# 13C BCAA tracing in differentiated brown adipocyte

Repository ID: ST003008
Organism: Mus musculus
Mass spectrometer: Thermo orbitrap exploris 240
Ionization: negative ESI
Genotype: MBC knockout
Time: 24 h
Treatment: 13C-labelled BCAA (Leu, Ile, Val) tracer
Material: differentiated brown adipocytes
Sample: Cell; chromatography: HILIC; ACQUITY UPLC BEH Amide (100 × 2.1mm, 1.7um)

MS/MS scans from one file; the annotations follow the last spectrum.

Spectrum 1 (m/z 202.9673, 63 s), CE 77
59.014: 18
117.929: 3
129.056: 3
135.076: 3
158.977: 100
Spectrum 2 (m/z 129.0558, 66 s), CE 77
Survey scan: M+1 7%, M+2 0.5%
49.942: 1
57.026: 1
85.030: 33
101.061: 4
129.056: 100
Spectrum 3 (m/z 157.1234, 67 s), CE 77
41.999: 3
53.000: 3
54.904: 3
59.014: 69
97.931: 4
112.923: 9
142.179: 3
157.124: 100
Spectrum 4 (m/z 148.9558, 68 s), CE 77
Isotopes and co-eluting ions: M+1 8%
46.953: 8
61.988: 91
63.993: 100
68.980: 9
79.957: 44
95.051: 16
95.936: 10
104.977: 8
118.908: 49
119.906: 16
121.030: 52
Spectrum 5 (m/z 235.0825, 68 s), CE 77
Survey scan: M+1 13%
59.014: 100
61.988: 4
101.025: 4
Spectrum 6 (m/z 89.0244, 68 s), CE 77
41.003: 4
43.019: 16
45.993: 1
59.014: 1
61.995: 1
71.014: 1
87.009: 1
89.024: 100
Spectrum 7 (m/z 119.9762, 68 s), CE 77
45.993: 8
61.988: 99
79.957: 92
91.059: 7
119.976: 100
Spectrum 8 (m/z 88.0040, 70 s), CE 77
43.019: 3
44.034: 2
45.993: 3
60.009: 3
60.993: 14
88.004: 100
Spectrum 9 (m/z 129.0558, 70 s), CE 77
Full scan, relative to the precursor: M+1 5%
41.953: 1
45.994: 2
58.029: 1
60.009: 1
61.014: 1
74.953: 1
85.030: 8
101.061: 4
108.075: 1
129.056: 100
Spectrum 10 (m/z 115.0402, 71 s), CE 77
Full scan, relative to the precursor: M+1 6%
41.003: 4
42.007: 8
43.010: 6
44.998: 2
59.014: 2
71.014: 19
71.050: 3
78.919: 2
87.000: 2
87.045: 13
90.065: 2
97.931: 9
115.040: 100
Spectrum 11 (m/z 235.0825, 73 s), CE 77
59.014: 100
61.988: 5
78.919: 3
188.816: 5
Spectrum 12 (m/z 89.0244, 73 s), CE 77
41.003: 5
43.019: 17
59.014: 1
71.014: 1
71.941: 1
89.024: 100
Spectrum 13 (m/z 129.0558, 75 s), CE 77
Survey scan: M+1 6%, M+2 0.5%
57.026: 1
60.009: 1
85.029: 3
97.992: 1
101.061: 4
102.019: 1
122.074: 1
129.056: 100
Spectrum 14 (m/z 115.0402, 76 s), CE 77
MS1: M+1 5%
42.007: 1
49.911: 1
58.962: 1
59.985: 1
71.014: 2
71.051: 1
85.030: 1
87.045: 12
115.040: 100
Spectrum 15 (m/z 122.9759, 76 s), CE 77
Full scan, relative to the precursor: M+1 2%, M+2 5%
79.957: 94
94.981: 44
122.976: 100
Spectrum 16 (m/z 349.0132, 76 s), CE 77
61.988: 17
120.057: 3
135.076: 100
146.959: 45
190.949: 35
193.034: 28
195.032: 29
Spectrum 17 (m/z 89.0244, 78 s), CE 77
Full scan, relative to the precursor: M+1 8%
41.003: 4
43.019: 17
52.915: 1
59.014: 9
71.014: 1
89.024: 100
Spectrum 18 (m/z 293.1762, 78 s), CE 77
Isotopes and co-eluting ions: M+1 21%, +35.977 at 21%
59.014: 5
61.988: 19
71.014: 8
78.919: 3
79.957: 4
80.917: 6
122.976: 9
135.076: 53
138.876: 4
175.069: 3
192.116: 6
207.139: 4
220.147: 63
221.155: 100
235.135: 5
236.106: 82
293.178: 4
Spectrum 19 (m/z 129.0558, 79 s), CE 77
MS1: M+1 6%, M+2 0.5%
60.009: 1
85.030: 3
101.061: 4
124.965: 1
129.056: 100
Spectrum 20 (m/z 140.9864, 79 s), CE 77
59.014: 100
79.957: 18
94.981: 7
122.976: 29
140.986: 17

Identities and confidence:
1 (202.9673): Likely formula C8H6Cl2O2 ([M-H]-, ion C8H5Cl2O2-).
Annotated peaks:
59.014 C2H3O2-
158.977 C7H5Cl2- loss of CO2
2 (129.0558): Likely formula C6H10O3 ([M-H]-, ion C6H9O3-).
Annotated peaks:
85.030 C4H5O2- loss of C2H4O
101.061 C5H9O2- loss of CO
129.056 precursor
Structure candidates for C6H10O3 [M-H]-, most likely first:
0.35 2-Oxohexanoic acid, CCCCC(=O)C(=O)O
0.07 2,4-dimethyloxetane-2-carboxylic acid, CC1CC(C)(C(=O)O)O1
0.05 4-methyl-2-oxopentanoic acid, CC(C)CC(=O)C(=O)O
0.53 something else
3 (157.1234): Likely formula C9H18O2 ([M-H]-, ion C9H17O2-). Confidence 0.96.
Annotated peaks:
59.014 C2H3O2- loss of C7H14
157.124 precursor
Structure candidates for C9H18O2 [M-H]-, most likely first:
0.27 Heptyl acetate, CCCCCCCOC(C)=O
0.07 3,5,5-trimethyl-hexanoic acid, CC(CC(=O)O)CC(C)(C)C
0.66 something else
4 (148.9558): No annotation.
5 (235.0825): The ion is C9H15O7-.
Annotated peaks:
59.014 C2H3O2-
6 (89.0244): The ion is C3H5O3-.
Annotated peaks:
41.003 C2HO- loss of CH4O2
43.019 C2H3O- loss of CH2O2
59.014 C2H3O2- loss of CH2O
71.014 C3H3O2- loss of H2O
89.024 precursor
7 (119.9762): The ion is C2H2NO3S-. Confidence 0.99.
8 (88.0040): The ion is C2H2NO3-.
Annotated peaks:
60.009 CH2NO2- loss of CO
60.993 CHO3- loss of HCN
88.004 precursor
9 (129.0558): Likely formula C6H10O3 ([M-H]-, ion C6H9O3-).
Annotated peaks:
85.030 C4H5O2- loss of C2H4O
101.061 C5H9O2- loss of CO
129.056 precursor
Structure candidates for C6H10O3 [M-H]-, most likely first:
0.35 2-Oxohexanoic acid, CCCCC(=O)C(=O)O
0.07 2,4-dimethyloxetane-2-carboxylic acid, CC1CC(C)(C(=O)O)O1
0.05 4-methyl-2-oxopentanoic acid, CC(C)CC(=O)C(=O)O
0.53 something else
10 (115.0402): The ion is C5H7O3-. Confidence 1.00.
Annotated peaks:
41.003 C2HO- loss of C3H6O2
44.998 CHO2- loss of C4H6O
59.014 C2H3O2- loss of C3H4O
71.014 C3H3O2- loss of C2H4O
71.050 C4H7O- loss of CO2
87.045 C4H7O2- loss of CO
115.040 precursor
11 (235.0825): The ion is C9H15O7-.
Annotated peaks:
59.014 C2H3O2-
12 (89.0244): The ion is C3H5O3-. Confidence 1.00.
Annotated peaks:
41.003 C2HO- loss of CH4O2
43.019 C2H3O- loss of CH2O2
59.014 C2H3O2- loss of CH2O
71.014 C3H3O2- loss of H2O
89.024 precursor
13 (129.0558): Likely formula C6H10O3 ([M-H]-, ion C6H9O3-).
Annotated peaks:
85.029 C4H5O2- loss of C2H4O
101.061 C5H9O2- loss of CO
129.056 precursor
Structure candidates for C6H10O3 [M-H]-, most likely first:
0.43 2-Oxohexanoic acid, CCCCC(=O)C(=O)O
0.10 4-methyl-2-oxopentanoic acid, CC(C)CC(=O)C(=O)O
0.47 something else
14 (115.0402): Likely formula C5H8O3 ([M-H]-, ion C5H7O3-).
Annotated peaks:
71.014 C3H3O2- loss of C2H4O
71.051 C4H7O- loss of CO2
85.030 C4H5O2- loss of CH2O
87.045 C4H7O2- loss of CO
115.040 precursor
Structure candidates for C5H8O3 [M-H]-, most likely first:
0.07 3-hydroxy-3-methyl-2-oxobutanal, CC(C)(O)C(=O)C=O
0.05 2-Oxopentanoic acid, CCCC(=O)C(=O)O
0.04 alpha-Ketoisovaleric acid, CC(C)C(=O)C(=O)O
0.03 1,2-dihydroxypent-1-en-3-one, CCC(=O)C(O)=CO
0.81 something else
15 (122.9759): Likely formula C2H4O4S ([M-H]-, ion C2H3O4S-). Confidence 1.00.
Annotated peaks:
94.981 CH3O3S- loss of CO
122.976 precursor
Structure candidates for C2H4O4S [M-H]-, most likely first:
0.48 Sulfoacetaldehyde, O=CCS(=O)(=O)O
0.04 oxirane-2-sulfonic acid, O=S(=O)(O)C1CO1
0.48 something else
16 (349.0132): Unknown.
17 (89.0244): The ion is C3H5O3-.
Annotated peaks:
41.003 C2HO- loss of CH4O2
43.019 C2H3O- loss of CH2O2
59.014 C2H3O2- loss of CH2O
71.014 C3H3O2- loss of H2O
89.024 precursor
18 (293.1762): The ion is C17H25O4-.
Annotated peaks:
59.014 C2H3O2-
71.014 C3H3O2-
220.147 C14H20O2-•
221.155 C14H21O2- loss of C3H4O2
235.135 C14H19O3- loss of C3H6O
236.106 C13H16O4-•
293.178 precursor
19 (129.0558): Likely formula C6H10O3 ([M-H]-, ion C6H9O3-). Confidence 0.93.
Annotated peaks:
85.030 C4H5O2- loss of C2H4O
101.061 C5H9O2- loss of CO
129.056 precursor
Structure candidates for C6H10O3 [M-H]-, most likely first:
0.37 2-Oxohexanoic acid, CCCCC(=O)C(=O)O
0.12 4-methyl-2-oxopentanoic acid, CC(C)CC(=O)C(=O)O
0.03 2-hydroxyhexane-3,4-dione, CCC(=O)C(=O)C(C)O (in silico)
0.48 something else
20 (140.9864): The ion is C2H5O5S-.
Annotated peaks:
59.014 C2H3O2- loss of H2O3S
94.981 CH3O3S- loss of CH2O2
122.976 C2H3O4S- loss of H2O
140.986 precursor
